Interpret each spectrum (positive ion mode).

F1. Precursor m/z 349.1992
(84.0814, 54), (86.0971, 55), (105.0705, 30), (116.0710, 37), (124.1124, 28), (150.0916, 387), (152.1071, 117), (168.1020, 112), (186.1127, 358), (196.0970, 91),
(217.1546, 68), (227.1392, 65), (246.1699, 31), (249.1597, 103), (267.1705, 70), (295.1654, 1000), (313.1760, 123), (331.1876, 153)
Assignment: Ion C15H29N2O7+, likely [M+H]+ of C15H28N2O7; structure open. Retention 3.1 min.
Peaks: 84.0814 C5H10N+ | 86.0971 C5H12N+ | 150.0916 C9H12NO+ | 152.1071 C9H14NO+ | 168.1020 C9H14NO2+ | 186.1127 C9H16NO3+ | 217.1546 C10H21N2O3+ | 227.1392 C11H19N2O3+ | 249.1597 C14H21N2O2+ | 267.1705 C14H23N2O3+ loss of CH6O4 | 295.1654 C15H23N2O4+ loss of 3 H2O | 313.1760 C15H25N2O5+ loss of 2 H2O | 331.1876 C15H27N2O6+ loss of H2O

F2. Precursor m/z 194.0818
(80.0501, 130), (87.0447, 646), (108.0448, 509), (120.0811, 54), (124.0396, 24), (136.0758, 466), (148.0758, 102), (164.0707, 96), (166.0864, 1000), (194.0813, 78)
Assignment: The ion is C10H12NO3+. Retention 3.2 min.
Peaks: 80.0501 C5H6N+ | 87.0447 C4H7O2+ | 108.0448 C6H6NO+ loss of C4H6O2 | 120.0811 C8H10N+ loss of C2H2O3 | 136.0758 C8H10NO+ loss of C2H2O2 | 148.0758 C9H10NO+ loss of CH2O2 | 164.0707 C9H10NO2+ loss of CH2O | 166.0864 C9H12NO2+ loss of CO | 194.0813 C10H12NO3+ precursor

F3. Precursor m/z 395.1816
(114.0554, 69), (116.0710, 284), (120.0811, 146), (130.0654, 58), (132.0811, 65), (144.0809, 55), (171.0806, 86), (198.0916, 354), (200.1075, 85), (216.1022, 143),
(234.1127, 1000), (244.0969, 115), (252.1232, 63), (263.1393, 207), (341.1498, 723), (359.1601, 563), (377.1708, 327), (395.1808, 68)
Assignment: Ion C19H27N2O7+, likely [M+H]+ of C19H26N2O7; structure open. Retention 3.2 min.
Peaks: 114.0554 C5H8NO2+ | 116.0710 C5H10NO2+ | 120.0811 C8H10N+ | 130.0654 C9H8N+ | 132.0811 C9H10N+ | 144.0809 C10H10N+ | 171.0806 C12H11O+ | 198.0916 C13H12NO+ | 200.1075 C13H14NO+ | 216.1022 C13H14NO2+ | 234.1127 C13H16NO3+ | 244.0969 C14H14NO3+ | 252.1232 C13H18NO4+ | 263.1393 C14H19N2O3+ | 341.1498 C19H21N2O4+ loss of 3 H2O | 359.1601 C19H23N2O5+ loss of 2 H2O | 377.1708 C19H25N2O6+ loss of H2O | 395.1808 C19H27N2O7+ precursor

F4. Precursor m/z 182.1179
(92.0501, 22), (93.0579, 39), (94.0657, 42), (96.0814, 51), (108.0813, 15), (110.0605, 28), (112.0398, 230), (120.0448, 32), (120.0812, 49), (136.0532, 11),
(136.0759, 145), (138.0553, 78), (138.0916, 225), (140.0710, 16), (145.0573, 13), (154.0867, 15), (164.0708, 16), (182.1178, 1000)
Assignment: The ion is C10H16NO2+. Retention 3.3 min.
Peaks: 92.0501 C6H6N+ loss of C4H10O2 | 93.0579 C6H7N+• | 94.0657 C6H8N+ loss of C4H8O2 | 96.0814 C6H10N+ loss of C4H6O2 | 108.0813 C7H10N+ loss of C3H6O2 | 110.0605 C6H8NO+ loss of C4H8O | 112.0398 C5H6NO2+ loss of C5H10 | 120.0448 C7H6NO+ loss of C3H10O | 120.0812 C8H10N+ loss of C2H6O2 | 136.0759 C8H10NO+ loss of C2H6O | 138.0553 C7H8NO2+ loss of C3H8 | 138.0916 C8H12NO+ loss of C2H4O | 140.0710 C7H10NO2+ loss of C3H6 | 154.0867 C8H12NO2+ loss of C2H4 | 182.1178 C10H16NO2+ precursor

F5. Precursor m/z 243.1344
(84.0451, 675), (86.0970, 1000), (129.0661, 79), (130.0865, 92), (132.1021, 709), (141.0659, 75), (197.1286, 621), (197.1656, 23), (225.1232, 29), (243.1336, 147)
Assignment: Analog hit: Pyroglutamylvaline | CC(C)C(NC(=O)C1CCC(=O)N1)C(=O)O | [M+H]+ | delta +14.0157 | +CH2. Formula C11H18N2O4, [M+H]+. Probably one more CH2 (methylated form or homolog); the site is not known. The formula is firmer than the structure. Retention 3.3 min.
Peaks: 84.0451 C4H6NO+ | 86.0970 C5H12N+ | 129.0661 C5H9N2O2+ | 130.0865 C6H12NO2+ | 132.1021 C6H14NO2+ | 197.1286 C10H17N2O2+ loss of CH2O2 | 225.1232 C11H17N2O3+ loss of H2O | 243.1336 C11H19N2O4+ precursor

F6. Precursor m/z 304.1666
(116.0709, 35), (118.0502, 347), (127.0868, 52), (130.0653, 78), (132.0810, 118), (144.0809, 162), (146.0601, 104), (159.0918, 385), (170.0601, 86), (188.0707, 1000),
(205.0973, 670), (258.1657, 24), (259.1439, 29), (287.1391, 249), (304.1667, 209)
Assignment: The ion is C16H22N3O3+. Retention 3.3 min.
Peaks: 118.0502 C4H8NO3+ | 127.0868 C6H11N2O+ | 130.0653 C9H8N+ | 132.0810 C9H10N+ | 144.0809 C10H10N+ | 146.0601 C9H8NO+ | 159.0918 C10H11N2+ | 170.0601 C11H8NO+ | 188.0707 C11H10NO2+ | 205.0973 C11H13N2O2+ loss of C5H9NO | 287.1391 C16H19N2O3+ loss of NH3 | 304.1667 C16H22N3O3+ precursor

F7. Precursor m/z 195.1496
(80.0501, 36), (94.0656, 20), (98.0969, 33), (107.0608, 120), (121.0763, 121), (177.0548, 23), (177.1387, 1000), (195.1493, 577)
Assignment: The ion is C11H19N2O+. Class: Pyridines and derivatives. Retention 3.3 min.
Peaks: 107.0608 C6H7N2+ loss of C5H12O | 121.0763 C7H9N2+ loss of C4H10O | 177.1387 C11H17N2+ loss of H2O | 195.1493 C11H19N2O+ precursor

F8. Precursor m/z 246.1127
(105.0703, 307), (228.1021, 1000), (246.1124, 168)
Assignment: The ion is C14H16NO3+. Retention 3.3 min.
Peaks: 105.0703 C8H9+ | 228.1021 C14H14NO2+ loss of H2O | 246.1124 C14H16NO3+ precursor

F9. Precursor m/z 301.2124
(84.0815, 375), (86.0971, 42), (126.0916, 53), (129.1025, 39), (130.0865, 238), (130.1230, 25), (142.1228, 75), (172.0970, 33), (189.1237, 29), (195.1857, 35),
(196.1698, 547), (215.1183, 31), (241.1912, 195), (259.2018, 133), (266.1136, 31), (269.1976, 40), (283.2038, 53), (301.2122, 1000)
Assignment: Level 3: related to the [M+H]+ ion of a known compound, CCCNCCCCC(NC(C)=O)C(=O)O, with +C4H6O (+70.0419 Da). Ion C15H29N2O4+, neutral C15H28N2O4. The formula is firmer than the structure. Retention 3.3 min.
Peaks: 84.0815 C5H10N+ | 86.0971 C5H12N+ | 126.0916 C7H12NO+ | 130.0865 C6H12NO2+ | 172.0970 C8H14NO3+ | 196.1698 C12H22NO+ | 241.1912 C13H25N2O2+ loss of C2H4O2 | 259.2018 C13H27N2O3+ loss of C2H2O | 301.2122 C15H29N2O4+ precursor

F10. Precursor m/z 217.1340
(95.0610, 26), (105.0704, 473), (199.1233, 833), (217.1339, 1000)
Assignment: Ion C13H17N2O+, likely [M+H]+ of C13H16N2O; structure open. Retention 3.4 min.
Peaks: 105.0704 C8H9+ | 199.1233 C13H15N2+ loss of H2O | 217.1339 C13H17N2O+ precursor

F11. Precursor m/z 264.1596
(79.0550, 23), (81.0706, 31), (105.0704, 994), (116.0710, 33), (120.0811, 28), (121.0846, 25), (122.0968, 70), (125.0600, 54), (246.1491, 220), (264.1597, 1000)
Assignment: The ion is C15H22NO3+. Retention 3.4 min.
Peaks: 105.0704 C8H9+ | 122.0968 C8H12N+ | 125.0600 C7H9O2+ | 246.1491 C15H20NO2+ loss of H2O | 264.1597 C15H22NO3+ precursor

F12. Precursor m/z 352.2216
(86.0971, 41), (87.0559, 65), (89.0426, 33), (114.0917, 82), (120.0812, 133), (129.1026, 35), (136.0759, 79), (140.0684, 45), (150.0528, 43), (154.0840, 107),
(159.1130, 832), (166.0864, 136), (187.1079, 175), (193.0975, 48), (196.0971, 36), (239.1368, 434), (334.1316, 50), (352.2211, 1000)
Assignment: Ion C16H31N3NaO4+, likely [M+Na]+ of C16H31N3O4; structure open. Retention 3.4 min.
Peaks: 86.0971 C5H12N+ | 87.0559 C3H7N2O+ | 114.0917 C6H12NO+ | 120.0812 C8H10N+ | 129.1026 C6H13N2O+ | 136.0759 C8H10NO+ | 140.0684 C5H11NNaO2+ | 150.0528 C6H9NNaO2+ | 154.0840 C6H13NNaO2+ | 159.1130 C7H15N2O2+ | 166.0864 C9H12NO2+ | 187.1079 C8H15N2O3+ | 193.0975 C10H13N2O2+ | 196.0971 C10H14NO3+ | 239.1368 C10H20N2NaO3+ | 352.2211 C16H31N3NaO4+ precursor

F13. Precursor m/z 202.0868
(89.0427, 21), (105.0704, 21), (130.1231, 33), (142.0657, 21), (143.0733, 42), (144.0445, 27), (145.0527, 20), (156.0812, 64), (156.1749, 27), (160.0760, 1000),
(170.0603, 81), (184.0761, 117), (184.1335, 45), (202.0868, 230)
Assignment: The ion is C12H12NO2+. Retention 3.5 min.
Peaks: 156.0812 C11H10N+ loss of CH2O2 | 160.0760 C10H10NO+ loss of C2H2O | 170.0603 C11H8NO+ loss of CH4O | 184.0761 C12H10NO+ loss of H2O | 202.0868 C12H12NO2+ precursor

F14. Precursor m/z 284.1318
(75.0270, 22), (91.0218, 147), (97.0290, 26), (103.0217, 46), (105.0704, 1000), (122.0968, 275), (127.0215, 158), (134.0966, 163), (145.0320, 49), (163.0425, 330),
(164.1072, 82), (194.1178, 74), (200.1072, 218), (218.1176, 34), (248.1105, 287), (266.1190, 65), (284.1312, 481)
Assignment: Ion C14H22NO3S+, likely [M+H]+ of C14H21NO3S; structure open. Retention 3.5 min.
Peaks: 91.0218 C3H7OS+ | 103.0217 C4H7OS+ | 105.0704 C8H9+ | 122.0968 C8H12N+ | 127.0215 C6H7OS+ | 134.0966 C9H12N+ | 145.0320 C6H9O2S+ | 163.0425 C6H11O3S+ | 164.1072 C10H14NO+ | 194.1178 C11H16NO2+ loss of C3H6OS | 200.1072 C13H14NO+ loss of CH8O2S | 248.1105 C14H18NOS+ loss of 2 H2O | 284.1312 C14H22NO3S+ precursor

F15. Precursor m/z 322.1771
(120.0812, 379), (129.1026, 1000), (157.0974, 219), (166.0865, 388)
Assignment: Ion C16H24N3O4+, likely [M+H]+ of C16H23N3O4; structure open. Retention 3.5 min.
Peaks: 120.0812 C8H10N+ | 129.1026 C6H13N2O+ | 157.0974 C7H13N2O2+ | 166.0865 C9H12NO2+

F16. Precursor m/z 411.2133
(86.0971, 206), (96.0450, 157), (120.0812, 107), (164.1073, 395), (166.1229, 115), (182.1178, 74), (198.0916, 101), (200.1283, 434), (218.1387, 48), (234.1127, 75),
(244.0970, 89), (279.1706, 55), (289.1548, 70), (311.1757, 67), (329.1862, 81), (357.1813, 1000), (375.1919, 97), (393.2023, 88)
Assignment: Ion C20H31N2O7+, likely [M+H]+ of C20H30N2O7; structure open. Retention 3.5 min.
Peaks: 86.0971 C5H12N+ | 96.0450 C5H6NO+ | 120.0812 C8H10N+ | 164.1073 C10H14NO+ | 166.1229 C10H16NO+ | 182.1178 C10H16NO2+ | 198.0916 C13H12NO+ | 200.1283 C10H18NO3+ | 218.1387 C10H20NO4+ | 234.1127 C13H16NO3+ | 279.1706 C15H23N2O3+ | 289.1548 C16H21N2O3+ | 311.1757 C19H23N2O2+ | 329.1862 C19H25N2O3+ loss of CH6O4 | 357.1813 C20H25N2O4+ loss of 3 H2O | 375.1919 C20H27N2O5+ loss of 2 H2O | 393.2023 C20H29N2O6+ loss of H2O

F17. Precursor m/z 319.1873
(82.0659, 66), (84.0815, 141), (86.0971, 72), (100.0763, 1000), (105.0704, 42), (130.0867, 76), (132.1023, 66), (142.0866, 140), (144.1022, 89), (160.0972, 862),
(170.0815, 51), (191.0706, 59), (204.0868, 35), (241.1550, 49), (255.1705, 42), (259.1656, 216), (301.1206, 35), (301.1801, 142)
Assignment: The ion is C14H27N2O6+. Retention 3.5 min.
Peaks: 82.0659 C5H8N+ | 84.0815 C5H10N+ | 86.0971 C5H12N+ | 100.0763 C5H10NO+ | 105.0704 C8H9+ | 130.0867 C6H12NO2+ | 132.1023 C6H14NO2+ | 142.0866 C7H12NO2+ | 144.1022 C7H14NO2+ | 160.0972 C7H14NO3+ | 170.0815 C8H12NO3+ | 191.0706 C11H11O3+ | 241.1550 C12H21N2O3+ loss of C2H6O3 | 255.1705 C13H23N2O3+ loss of CH2O2 + H2O | 259.1656 C12H23N2O4+ loss of C2H4O2

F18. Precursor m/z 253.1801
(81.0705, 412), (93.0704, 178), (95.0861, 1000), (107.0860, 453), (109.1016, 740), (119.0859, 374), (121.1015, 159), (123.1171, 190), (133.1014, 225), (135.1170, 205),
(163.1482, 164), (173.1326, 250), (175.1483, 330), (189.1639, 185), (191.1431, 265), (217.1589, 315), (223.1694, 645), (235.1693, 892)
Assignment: Ion C15H25O3+, likely [M+H]+ of C15H24O3; structure open. Retention 3.6 min.
Peaks: 81.0705 C6H9+ | 93.0704 C7H9+ | 95.0861 C7H11+ | 107.0860 C8H11+ | 109.1016 C8H13+ | 119.0859 C9H11+ | 121.1015 C9H13+ | 123.1171 C9H15+ | 133.1014 C10H13+ | 135.1170 C10H15+ | 163.1482 C12H19+ loss of C3H6O3 | 173.1326 C13H17+ loss of C2H8O3 | 175.1483 C13H19+ loss of C2H6O3 | 189.1639 C14H21+ loss of CH2O2 + H2O | 191.1431 C13H19O+ loss of C2H6O2 | 217.1589 C15H21O+ loss of 2 H2O | 223.1694 C14H23O2+ loss of CH2O | 235.1693 C15H23O2+ loss of H2O

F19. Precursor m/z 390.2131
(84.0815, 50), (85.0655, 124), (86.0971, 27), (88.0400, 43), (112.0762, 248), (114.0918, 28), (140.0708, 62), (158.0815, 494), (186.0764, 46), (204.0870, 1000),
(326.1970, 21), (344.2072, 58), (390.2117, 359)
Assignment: The ion is C18H32NO8+. Retention 3.6 min.
Peaks: 84.0815 C5H10N+ | 85.0655 C5H9O+ | 88.0400 C3H6NO2+ | 112.0762 C6H10NO+ | 140.0708 C7H10NO2+ | 158.0815 C7H12NO3+ | 186.0764 C8H12NO4+ | 204.0870 C8H14NO5+ | 344.2072 C17H30NO6+ loss of CH2O2 | 390.2117 C18H32NO8+ precursor

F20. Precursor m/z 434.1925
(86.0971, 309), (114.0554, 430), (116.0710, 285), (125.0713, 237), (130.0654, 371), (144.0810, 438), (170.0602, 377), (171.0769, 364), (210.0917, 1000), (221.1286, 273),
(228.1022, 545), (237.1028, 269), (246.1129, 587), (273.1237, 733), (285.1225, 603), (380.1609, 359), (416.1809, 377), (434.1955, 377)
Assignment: Ion C21H28N3O7+, likely [M+H]+ of C21H27N3O7; structure open. Retention 3.6 min.
Peaks: 86.0971 C5H12N+ | 114.0554 C5H8NO2+ | 116.0710 C5H10NO2+ | 125.0713 C6H9N2O+ | 130.0654 C9H8N+ | 144.0810 C10H10N+ | 170.0602 C11H8NO+ | 171.0769 C7H11N2O3+ | 210.0917 C14H12NO+ | 221.1286 C12H17N2O2+ | 228.1022 C14H14NO2+ | 237.1028 C15H13N2O+ | 246.1129 C14H16NO3+ | 273.1237 C15H17N2O3+ | 285.1225 C13H19NO6+• | 380.1609 C21H22N3O4+ loss of 3 H2O | 416.1809 C21H26N3O6+ loss of H2O | 434.1955 C21H28N3O7+ precursor

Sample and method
Source: Mus musculus
Instrument: Q Exactive
Study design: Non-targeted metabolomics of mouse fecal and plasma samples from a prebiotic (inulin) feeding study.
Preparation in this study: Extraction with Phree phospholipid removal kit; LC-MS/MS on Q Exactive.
Extract: Phree phospholipid removal kit
Treatment: inulin prebiotic
Material: feces
Study: Plasma and Fecal Samples
